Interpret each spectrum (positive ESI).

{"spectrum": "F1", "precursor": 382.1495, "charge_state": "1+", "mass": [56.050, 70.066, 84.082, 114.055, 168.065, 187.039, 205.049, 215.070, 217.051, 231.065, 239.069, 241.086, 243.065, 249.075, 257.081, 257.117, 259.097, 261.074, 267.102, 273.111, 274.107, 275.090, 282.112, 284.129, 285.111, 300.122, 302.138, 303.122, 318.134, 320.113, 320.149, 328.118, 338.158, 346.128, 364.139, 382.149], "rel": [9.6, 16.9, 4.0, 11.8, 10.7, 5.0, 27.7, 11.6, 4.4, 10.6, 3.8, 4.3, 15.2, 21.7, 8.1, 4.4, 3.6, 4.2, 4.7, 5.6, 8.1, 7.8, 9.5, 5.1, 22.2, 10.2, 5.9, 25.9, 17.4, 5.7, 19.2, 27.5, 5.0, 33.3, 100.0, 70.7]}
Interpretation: Likely formula C18H23NO8 ([M+H]+, ion C18H24NO8+). Confidence 0.87. tR 68 s.
Assigned peaks: 56.050 C3H6N+ | 70.066 C4H8N+ | 84.082 C5H10N+ | 114.055 C5H8NO2+ | 168.065 C8H10NO3+ | 187.039 C11H7O3+ (C7H17NO5 lost) | 205.049 C11H9O4+ (C7H15NO4 lost) | 215.070 C13H11O3+ (C5H13NO5 lost) | 217.051 C12H9O4+ (C6H15NO4 lost) | 231.065 C13H11O4+ (C5H13NO4 lost) | 241.086 C15H13O3+ (C3H11NO5 lost) | 249.075 C13H13O5+ (C5H11NO3 lost) | 257.081 C15H13O4+ (C3H11NO4 lost) | 267.102 C17H15O3+ (CH9NO5 lost) | 274.107 C15H16NO4+ (C3H8O4 lost) | 282.112 C17H16NO3+ (CH8O5 lost) | 284.129 C17H18NO3+ (CH6O5 lost) | 300.122 C14H20O7+• | 302.138 C17H20NO4+ (CH4O4 lost) | 303.122 C17H19O5+ (CH5NO3 lost) | 318.134 C17H20NO5+ (CH2O2 + H2O lost) | 320.113 C16H18NO6+ (C2H6O2 lost) | 320.149 C17H22NO5+ (CH2O3 lost) | 328.118 C18H18NO5+ (3 H2O lost) | 346.128 C18H20NO6+ (2 H2O lost) | 364.139 C18H22NO7+ (H2O lost) | 382.149 C18H24NO8+ (precursor)

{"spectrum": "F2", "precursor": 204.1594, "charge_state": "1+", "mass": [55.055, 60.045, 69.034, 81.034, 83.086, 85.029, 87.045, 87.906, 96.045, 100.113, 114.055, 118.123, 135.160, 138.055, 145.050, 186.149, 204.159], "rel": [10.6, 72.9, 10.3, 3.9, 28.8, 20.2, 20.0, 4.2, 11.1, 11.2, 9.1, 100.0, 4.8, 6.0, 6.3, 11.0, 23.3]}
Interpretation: Likely formula C10H21NO3 ([M+H]+, ion C10H22NO3+). Confidence 0.92. tR 69 s.
Possible structures for C10H21NO3 [M+H]+ (probability): 4-hydroxy-N-(6-hydroxyhexyl)butanamide, O=C(CCCO)NCCCCCCO: 0.22 | something else: 0.78
Assigned peaks: 55.055 C4H7+ (C6H15NO3 lost) | 60.045 C2H6NO+ (C8H16O2 lost) | 69.034 C4H5O+ (C6H17NO2 lost) | 83.086 C6H11+ (C4H11NO3 lost) | 85.029 C4H5O2+ (C6H17NO lost) | 87.045 C4H7O2+ (C6H15NO lost) | 96.045 C5H6NO+ (C5H16O2 lost) | 100.113 C6H14N+ (C4H8O3 lost) | 118.123 C6H16NO+ (C4H6O2 lost) | 186.149 C10H20NO2+ (H2O lost) | 204.159 C10H22NO3+ (precursor)

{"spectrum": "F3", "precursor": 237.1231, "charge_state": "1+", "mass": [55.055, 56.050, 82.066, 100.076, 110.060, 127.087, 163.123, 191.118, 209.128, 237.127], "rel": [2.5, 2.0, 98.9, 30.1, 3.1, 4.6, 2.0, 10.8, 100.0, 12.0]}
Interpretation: Ion formula C12H17N2O3+; adduct and structure open. Confidence 0.99. tR 69 s.
Assigned peaks: 82.066 C5H8N+ (C7H9NO3 lost) | 100.076 C5H10NO+ (C7H7NO2 lost) | 127.087 C6H11N2O+ (C6H6O2 lost) | 191.118 C11H15N2O+ (CH2O2 lost) | 209.128 C11H17N2O2+ (CO lost)

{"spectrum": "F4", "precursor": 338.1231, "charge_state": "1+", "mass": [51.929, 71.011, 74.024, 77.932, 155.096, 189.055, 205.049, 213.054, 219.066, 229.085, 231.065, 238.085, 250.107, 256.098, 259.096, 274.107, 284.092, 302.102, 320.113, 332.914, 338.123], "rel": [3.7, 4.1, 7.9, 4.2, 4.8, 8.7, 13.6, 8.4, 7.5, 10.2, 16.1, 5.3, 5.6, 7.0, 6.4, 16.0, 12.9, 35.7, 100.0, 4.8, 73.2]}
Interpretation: Likely formula C16H19NO7 ([M+H]+, ion C16H20NO7+). Confidence 0.96. tR 69 s.
Assigned peaks: 74.024 C2H4NO2+ | 189.055 C11H9O3+ (C5H11NO4 lost) | 205.049 C11H9O4+ (C5H11NO3 lost) | 213.054 C13H9O3+ (C3H11NO4 lost) | 219.066 C12H11O4+ (C4H9NO3 lost) | 250.107 C13H16NO4+ (C3H4O3 lost) | 256.098 C15H14NO3+ (CH6O4 lost) | 259.096 C15H15O4+ (CH5NO3 lost) | 274.107 C15H16NO4+ (CH2O2 + H2O lost) | 284.092 C16H14NO4+ (3 H2O lost) | 302.102 C16H16NO5+ (2 H2O lost) | 320.113 C16H18NO6+ (H2O lost) | 338.123 C16H20NO7+ (precursor)

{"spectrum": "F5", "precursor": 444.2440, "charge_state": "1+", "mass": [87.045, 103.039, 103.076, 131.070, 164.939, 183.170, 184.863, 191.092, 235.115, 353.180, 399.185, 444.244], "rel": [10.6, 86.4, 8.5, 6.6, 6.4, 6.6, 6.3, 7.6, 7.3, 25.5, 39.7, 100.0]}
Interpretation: Likely formula C18H34O11 ([M+NH4]+, ion C18H38NO11+). Class: Carboxylic acids and derivatives. Confidence 0.93. tR 70 s.
Possible structures for C18H34O11 [M+NH4]+ (probability): CCOC(=O)COCCOCCOCCOCCOCCOCCOCC(=O)O (in silico): 0.12 | COC(=O)COCCOCCOCCOCCOCCOCCOCC(=O)OC: 0.05 | COC(=O)CCOCCOCCOCCOCCOCCOCCOCC(=O)O: 0.05 | something else: 0.78
Assigned peaks: 87.045 C4H7O2+ | 103.039 C4H7O3+ | 103.076 C5H11O2+ | 131.070 C6H11O3+ | 191.092 C8H15O5+ | 399.185 C16H31O11+ (C2H7N lost) | 444.244 C18H38NO11+ (precursor)

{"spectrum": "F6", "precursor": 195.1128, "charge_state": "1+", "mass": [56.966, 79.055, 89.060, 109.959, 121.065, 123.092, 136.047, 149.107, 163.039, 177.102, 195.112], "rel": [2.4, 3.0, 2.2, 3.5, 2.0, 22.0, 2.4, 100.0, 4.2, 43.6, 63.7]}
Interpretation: Ion formula C10H15N2O2+; adduct and structure open. Confidence 0.99. tR 72 s.
Possible structures for C10H14N2O2 [M+H]+ (probability): 3-ethyl-4-(1H-imidazol-5-ylmethyl)oxolan-2-one, CCC1C(=O)OCC1Cc1cnc[nH]1: 0.11 | Laccarin, CC(O)=C1C(O)=NC2C1=NCCC2C: 0.07 | 3-(4,5,6,7-tetrahydro-1H-benzimidazol-2-yl)propanoic acid, O=C(O)CCc1nc2c([nH]1)CCCC2: 0.04 | something else: 0.78
Assigned peaks: 123.092 C7H11N2+ (C3H4O2 lost) | 149.107 C9H13N2+ (CH2O2 lost) | 177.102 C10H13N2O+ (H2O lost) | 195.112 C10H15N2O2+ (precursor)

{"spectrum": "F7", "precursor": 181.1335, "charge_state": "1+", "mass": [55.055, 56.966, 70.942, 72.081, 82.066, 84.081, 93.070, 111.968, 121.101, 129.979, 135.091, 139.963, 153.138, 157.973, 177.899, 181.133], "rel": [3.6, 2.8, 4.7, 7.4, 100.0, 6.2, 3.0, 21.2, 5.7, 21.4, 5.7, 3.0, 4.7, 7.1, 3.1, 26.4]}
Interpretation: Ion formula C10H17N2O+; adduct and structure open. Class: Carboxylic acids and derivatives. Confidence 1.00. tR 72 s.
Assigned peaks: 72.081 C4H10N+ (C6H7NO lost) | 82.066 C5H8N+ (C5H9NO lost) | 84.081 C5H10N+ (C5H7NO lost) | 121.101 C9H13+ (CH4N2O lost) | 135.091 C8H11N2+ (C2H6O lost) | 153.138 C9H17N2+ (CO lost) | 181.133 C10H17N2O+ (precursor)

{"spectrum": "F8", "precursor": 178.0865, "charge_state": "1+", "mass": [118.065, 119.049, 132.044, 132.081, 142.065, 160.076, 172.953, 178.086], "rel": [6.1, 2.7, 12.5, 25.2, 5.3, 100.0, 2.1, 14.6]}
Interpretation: Likely formula C10H11NO2 ([M+H]+, ion C10H12NO2+). Confidence 0.90. tR 73 s.
Possible structures for C10H11NO2 [M+H]+ (probability): 3-(2-hydroxyethyl)-1,3-dihydroindol-2-one, O=C1Nc2ccccc2C1CCO: 0.09 | 3-hydroxy-1,3,4,5-tetrahydro-1-benzazepin-2-one, O=C1Nc2ccccc2CCC1O: 0.08 | 3a-Hydroxyfuroindoline, OC12CCOC1Nc1ccccc12: 0.04 | CC1c2ccccc2NC(=O)C1O (in silico): 0.03 | something else: 0.76
Assigned peaks: 118.065 C8H8N+ (C2H4O2 lost) | 132.044 C8H6NO+ (C2H6O lost) | 132.081 C9H10N+ (CH2O2 lost) | 142.065 C10H8N+ (2 H2O lost) | 160.076 C10H10NO+ (H2O lost) | 178.086 C10H12NO2+ (precursor)

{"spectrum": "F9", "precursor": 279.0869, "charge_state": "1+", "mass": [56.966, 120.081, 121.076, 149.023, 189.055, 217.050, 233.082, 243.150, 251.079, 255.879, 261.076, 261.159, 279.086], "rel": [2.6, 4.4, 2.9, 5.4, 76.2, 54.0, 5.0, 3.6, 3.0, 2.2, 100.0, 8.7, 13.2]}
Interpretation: Likely formula C14H14O6 ([M+H]+, ion C14H15O6+). Confidence 0.78. tR 74 s.
Assigned peaks: 149.023 C8H5O3+ (C6H10O3 lost) | 189.055 C11H9O3+ (C3H6O3 lost) | 217.050 C12H9O4+ (C2H6O2 lost) | 233.082 C13H13O4+ (CH2O2 lost) | 261.076 C14H13O5+ (H2O lost) | 279.086 C14H15O6+ (precursor)

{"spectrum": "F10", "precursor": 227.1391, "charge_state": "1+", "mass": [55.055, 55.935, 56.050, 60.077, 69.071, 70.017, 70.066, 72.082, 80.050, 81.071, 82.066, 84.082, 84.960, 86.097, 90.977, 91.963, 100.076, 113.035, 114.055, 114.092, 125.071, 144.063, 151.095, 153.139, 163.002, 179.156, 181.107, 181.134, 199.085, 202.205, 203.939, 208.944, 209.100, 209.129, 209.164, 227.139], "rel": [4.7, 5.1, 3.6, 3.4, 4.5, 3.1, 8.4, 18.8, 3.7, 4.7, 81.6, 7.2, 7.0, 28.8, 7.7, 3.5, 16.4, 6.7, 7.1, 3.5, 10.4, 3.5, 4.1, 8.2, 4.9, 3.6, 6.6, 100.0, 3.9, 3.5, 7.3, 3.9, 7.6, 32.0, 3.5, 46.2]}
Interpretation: Likely formula C11H18N2O3 ([M+H]+, ion C11H19N2O3+). Class: Carboxylic acids and derivatives. Confidence 0.88. tR 75 s.
Possible structures for C11H18N2O3 [M+H]+ (probability): CC(C)C(NC(=O)C1CCC=CN1)C(=O)O (in silico): 0.09 | CC(C)C1NC(=O)C2CCCC(O)N2C1=O (in silico): 0.03 | something else: 0.88
Assigned peaks: 55.055 C4H7+ (C7H12N2O3 lost) | 69.071 C5H9+ (C6H10N2O3 lost) | 70.066 C4H8N+ (C7H11NO3 lost) | 72.082 C4H10N+ (C7H9NO3 lost) | 81.071 C6H9+ (C5H10N2O3 lost) | 82.066 C5H8N+ (C6H11NO3 lost) | 84.082 C5H10N+ (C6H9NO3 lost) | 86.097 C5H12N+ (C6H7NO3 lost) | 100.076 C5H10NO+ (C6H9NO2 lost) | 113.035 C4H5N2O2+ (C7H14O lost) | 114.055 C5H8NO2+ (C6H11NO lost) | 125.071 C6H9N2O+ (C5H10O2 lost) | 153.139 C9H17N2+ (C2H2O3 lost) | 181.134 C10H17N2O+ (CH2O2 lost) | 209.129 C11H17N2O2+ (H2O lost) | 227.139 C11H19N2O3+ (precursor)

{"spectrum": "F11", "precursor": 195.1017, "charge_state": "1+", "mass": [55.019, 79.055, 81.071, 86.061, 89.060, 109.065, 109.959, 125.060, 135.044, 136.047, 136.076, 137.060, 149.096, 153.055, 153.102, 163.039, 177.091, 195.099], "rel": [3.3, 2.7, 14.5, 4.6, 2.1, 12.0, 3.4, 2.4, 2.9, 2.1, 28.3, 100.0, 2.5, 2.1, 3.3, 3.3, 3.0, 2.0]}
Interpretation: Ion formula C11H15O3+; adduct and structure open. Confidence 1.00. tR 82 s.
Assigned peaks: 81.071 C6H9+ (C5H6O3 lost) | 109.065 C7H9O+ (C4H6O2 lost) | 137.060 C8H9O2+ (C3H6O lost)

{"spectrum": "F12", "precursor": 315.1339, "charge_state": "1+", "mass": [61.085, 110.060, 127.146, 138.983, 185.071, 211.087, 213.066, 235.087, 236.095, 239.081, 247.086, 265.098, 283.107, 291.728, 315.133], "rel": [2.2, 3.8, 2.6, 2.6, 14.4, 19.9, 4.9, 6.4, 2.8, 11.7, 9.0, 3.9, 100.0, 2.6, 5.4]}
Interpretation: Likely formula C17H18N2O4 ([M+H]+, ion C17H19N2O4+). Class: Harmala alkaloids. Confidence 0.99. tR 84 s.
Possible structures for C17H18N2O4 [M+H]+ (probability): COC(CC(=O)c1nccc2c1[nH]c1ccccc12)C(O)CO (in silico): 0.18 | something else: 0.82
Assigned peaks: 185.071 C11H9N2O+ (C6H10O3 lost) | 211.087 C13H11N2O+ (C4H8O3 lost) | 213.066 C12H9N2O2+ (C5H10O2 lost) | 235.087 C15H11N2O+ (C2H8O3 lost) | 247.086 C16H11N2O+ (CH8O3 lost) | 283.107 C16H15N2O3+ (CH4O lost) | 315.133 C17H19N2O4+ (precursor)

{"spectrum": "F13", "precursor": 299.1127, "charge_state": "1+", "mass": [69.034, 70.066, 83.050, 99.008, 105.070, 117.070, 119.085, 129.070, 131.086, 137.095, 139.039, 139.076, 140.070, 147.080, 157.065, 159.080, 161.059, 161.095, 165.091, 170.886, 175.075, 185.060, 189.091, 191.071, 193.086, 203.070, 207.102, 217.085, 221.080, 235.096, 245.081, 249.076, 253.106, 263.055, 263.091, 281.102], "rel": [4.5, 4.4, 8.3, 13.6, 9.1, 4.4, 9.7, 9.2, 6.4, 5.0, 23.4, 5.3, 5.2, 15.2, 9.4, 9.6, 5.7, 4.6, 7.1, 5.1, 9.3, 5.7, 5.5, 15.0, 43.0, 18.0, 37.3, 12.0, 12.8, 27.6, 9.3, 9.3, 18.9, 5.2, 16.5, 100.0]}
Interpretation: Likely formula C14H18O7 ([M+H]+, ion C14H19O7+). Confidence 0.99. tR 84 s.
Assigned peaks: 69.034 C4H5O+ | 83.050 C5H7O+ | 99.008 C4H3O3+ | 105.070 C8H9+ (C6H10O7 lost) | 117.070 C9H9+ (C5H10O7 lost) | 119.085 C9H11+ (C5H8O7 lost) | 129.070 C10H9+ (C4H10O7 lost) | 131.086 C10H11+ (C4H8O7 lost) | 137.095 C9H13O+ (C5H6O6 lost) | 139.039 C7H7O3+ (C7H12O4 lost) | 139.076 C8H11O2+ (C6H8O5 lost) | 147.080 C10H11O+ (C4H8O6 lost) | 157.065 C11H9O+ (C3H10O6 lost) | 159.080 C11H11O+ (C3H8O6 lost) | 161.059 C10H9O2+ (C4H10O5 lost) | 165.091 C10H13O2+ (C4H6O5 lost) | 175.075 C11H11O2+ (C3H8O5 lost) | 185.060 C12H9O2+ (C2H10O5 lost) | 189.091 C12H13O2+ (C2H6O5 lost) | 191.071 C11H11O3+ (C3H8O4 lost) | 193.086 C11H13O3+ (C3H6O4 lost) | 203.070 C12H11O3+ (C2H8O4 lost) | 207.102 C12H15O3+ (C2H4O4 lost) | 221.080 C12H13O4+ (C2H6O3 lost) | 235.096 C13H15O4+ (CH2O2 + H2O lost) | 245.081 C14H13O4+ (3 H2O lost) | 249.076 C13H13O5+ (CH6O2 lost) | 263.091 C14H15O5+ (2 H2O lost) | 281.102 C14H17O6+ (H2O lost)

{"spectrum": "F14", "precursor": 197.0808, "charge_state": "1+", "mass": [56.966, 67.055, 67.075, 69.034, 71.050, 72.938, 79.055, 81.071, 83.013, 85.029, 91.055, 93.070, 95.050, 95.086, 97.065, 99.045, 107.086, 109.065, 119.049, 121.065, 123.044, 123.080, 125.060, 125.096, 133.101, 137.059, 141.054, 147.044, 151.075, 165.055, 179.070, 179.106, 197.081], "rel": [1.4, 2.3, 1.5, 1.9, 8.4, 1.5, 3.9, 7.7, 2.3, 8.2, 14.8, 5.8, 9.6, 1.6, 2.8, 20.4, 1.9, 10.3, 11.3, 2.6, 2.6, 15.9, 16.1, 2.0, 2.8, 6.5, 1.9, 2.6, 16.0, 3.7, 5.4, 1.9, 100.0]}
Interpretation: Ion formula C10H13O4+; adduct and structure open. Confidence 1.00. tR 85 s.
Assigned peaks: 67.055 C5H7+ (C5H6O4 lost) | 69.034 C4H5O+ (C6H8O3 lost) | 71.050 C4H7O+ (C6H6O3 lost) | 79.055 C6H7+ (C4H6O4 lost) | 81.071 C6H9+ (C4H4O4 lost) | 83.013 C4H3O2+ (C6H10O2 lost) | 85.029 C4H5O2+ (C6H8O2 lost) | 91.055 C7H7+ (C3H6O4 lost) | 93.070 C7H9+ (C3H4O4 lost) | 95.050 C6H7O+ (C4H6O3 lost) | 95.086 C7H11+ (C3H2O4 lost) | 97.065 C6H9O+ (C4H4O3 lost) | 99.045 C5H7O2+ (C5H6O2 lost) | 107.086 C8H11+ (C2H2O4 lost) | 109.065 C7H9O+ (C3H4O3 lost) | 119.049 C8H7O+ (C2H6O3 lost) | 121.065 C8H9O+ (C2H4O3 lost) | 123.044 C7H7O2+ (C3H6O2 lost) | 123.080 C8H11O+ (C2H2O3 lost) | 125.060 C7H9O2+ (C3H4O2 lost) | 125.096 C8H13O+ (C2O3 lost) | 137.059 C8H9O2+ (C2H4O2 lost) | 141.054 C7H9O3+ (C3H4O lost) | 147.044 C9H7O2+ (CH6O2 lost) | 151.075 C9H11O2+ (CH2O2 lost) | 165.055 C9H9O3+ (CH4O lost) | 179.070 C10H11O3+ (H2O lost) | 197.081 C10H13O4+ (precursor)

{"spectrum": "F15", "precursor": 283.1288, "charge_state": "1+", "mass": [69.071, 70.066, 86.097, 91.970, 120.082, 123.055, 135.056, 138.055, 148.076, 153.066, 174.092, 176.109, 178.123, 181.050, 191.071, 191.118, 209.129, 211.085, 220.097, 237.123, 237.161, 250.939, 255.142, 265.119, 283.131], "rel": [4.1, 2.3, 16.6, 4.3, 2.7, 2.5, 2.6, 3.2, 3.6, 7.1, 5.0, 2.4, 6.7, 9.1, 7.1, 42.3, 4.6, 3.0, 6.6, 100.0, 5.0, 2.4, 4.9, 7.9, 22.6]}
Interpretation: Likely formula C13H18N2O5 ([M+H]+, ion C13H19N2O5+). Class: Carboxylic acids and derivatives. Confidence 0.74. tR 85 s.
Assigned peaks: 69.071 C5H9+ | 86.097 C5H12N+ (C8H7NO5 lost) | 153.066 C7H9N2O2+ (C6H10O3 lost) | 174.092 C11H12NO+ (C2H7NO4 lost) | 178.123 C11H16NO+ (C2H3NO4 lost) | 181.050 C9H9O4+ (C4H10N2O lost) | 191.071 C11H11O3+ (C2H8N2O2 lost) | 191.118 C11H15N2O+ (C2H4O4 lost) | 209.129 C11H17N2O2+ (C2H2O3 lost) | 220.097 C12H14NO3+ (CH5NO2 lost) | 237.123 C12H17N2O3+ (CH2O2 lost) | 265.119 C13H17N2O4+ (H2O lost) | 283.131 C13H19N2O5+ (precursor)

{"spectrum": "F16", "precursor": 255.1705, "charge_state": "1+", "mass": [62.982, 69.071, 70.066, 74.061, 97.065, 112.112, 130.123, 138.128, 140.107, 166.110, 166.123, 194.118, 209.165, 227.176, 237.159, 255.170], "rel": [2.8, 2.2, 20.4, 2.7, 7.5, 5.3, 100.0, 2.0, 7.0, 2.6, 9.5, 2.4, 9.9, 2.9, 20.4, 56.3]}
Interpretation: Likely formula C13H22N2O3 ([M+H]+, ion C13H23N2O3+). Class: Carboxylic acids and derivatives. Confidence 0.77. tR 88 s.
Assigned peaks: 70.066 C4H8N+ (C9H15NO3 lost) | 97.065 C6H9O+ (C7H14N2O2 lost) | 112.112 C7H14N+ (C6H9NO3 lost) | 130.123 C7H16NO+ (C6H7NO2 lost) | 140.107 C8H14NO+ (C5H9NO2 lost) | 166.123 C10H16NO+ (C3H7NO2 lost) | 209.165 C12H21N2O+ (CH2O2 lost) | 255.170 C13H23N2O3+ (precursor)

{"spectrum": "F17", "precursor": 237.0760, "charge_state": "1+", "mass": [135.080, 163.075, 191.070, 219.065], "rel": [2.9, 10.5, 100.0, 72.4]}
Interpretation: Likely formula C12H12O5 ([M+H]+, ion C12H13O5+). Confidence 0.90. tR 88 s.
Assigned peaks: 163.075 C10H11O2+ (C2H2O3 lost) | 191.070 C11H11O3+ (CH2O2 lost) | 219.065 C12H11O4+ (H2O lost)

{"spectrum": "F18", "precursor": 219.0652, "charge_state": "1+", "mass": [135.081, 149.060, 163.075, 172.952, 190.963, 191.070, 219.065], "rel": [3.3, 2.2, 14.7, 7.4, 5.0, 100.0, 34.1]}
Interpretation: Ion formula C12H11O4+; adduct and structure open. Confidence 1.00. tR 88 s.
Assigned peaks: 163.075 C10H11O2+ (C2O2 lost) | 191.070 C11H11O3+ (CO lost) | 219.065 C12H11O4+ (precursor)

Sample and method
Source: Solanum tuberosum
MS platform: Orbitrap
Study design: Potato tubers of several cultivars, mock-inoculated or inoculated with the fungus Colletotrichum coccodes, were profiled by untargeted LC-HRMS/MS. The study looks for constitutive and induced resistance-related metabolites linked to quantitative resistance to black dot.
Extract: methanol with 1% acetic acid
Material: tuber skin (periderm)
